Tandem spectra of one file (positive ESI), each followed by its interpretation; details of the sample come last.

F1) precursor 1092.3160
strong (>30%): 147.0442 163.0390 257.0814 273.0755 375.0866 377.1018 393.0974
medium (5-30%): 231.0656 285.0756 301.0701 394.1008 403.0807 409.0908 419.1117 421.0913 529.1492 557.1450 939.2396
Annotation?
No confident match or formula. It comes off at 5.6 min.

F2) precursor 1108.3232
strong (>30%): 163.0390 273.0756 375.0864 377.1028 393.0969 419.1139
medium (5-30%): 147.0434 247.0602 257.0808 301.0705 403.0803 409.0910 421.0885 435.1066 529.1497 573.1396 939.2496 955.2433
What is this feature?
No annotation. It comes off at 5.5 min.

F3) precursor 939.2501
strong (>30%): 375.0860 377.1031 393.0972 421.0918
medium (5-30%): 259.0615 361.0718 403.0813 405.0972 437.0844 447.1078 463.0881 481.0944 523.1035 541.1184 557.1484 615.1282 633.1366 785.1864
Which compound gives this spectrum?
Unknown. It comes off at 5.7 min.

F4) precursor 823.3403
strong (>30%): 446.2086 [C26H28N3O4+] 599.2863 661.2875 [C35H41N4O9+]
medium (5-30%): 138.0911 [C8H12NO+] 166.0859 [C9H12NO2+] 375.1336 [C22H19N2O4+] 402.1810 [C24H24N3O3+] 414.1805 [C25H24N3O3+] 434.2108 478.2356 490.1973 [C27H28N3O6+] 522.2233 [C28H32N3O7+] 540.2340 [C28H34N3O8+] 567.2566 [C27H39N2O11+] 629.2599 643.2770 [C35H39N4O8+]
weak (<5%): 216.1382 [C14H18NO+] 407.1571 [C18H23N4O7+]
Best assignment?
Ion C41H51N4O14+, likely [M+H]+ of C41H50N4O14; structure open. Class: Tetrapyrroles and derivatives. It comes off at 5.4 min.

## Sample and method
Organism: Squamellaria kajewskii
Mass spectrometer: Orbitrap Fusion
Study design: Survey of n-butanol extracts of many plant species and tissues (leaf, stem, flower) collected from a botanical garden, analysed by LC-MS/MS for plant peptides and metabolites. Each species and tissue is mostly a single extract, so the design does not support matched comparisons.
Material: leaf
Setting: botanical garden, adult live plants
Project: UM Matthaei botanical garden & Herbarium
Keywords: Plant peptides
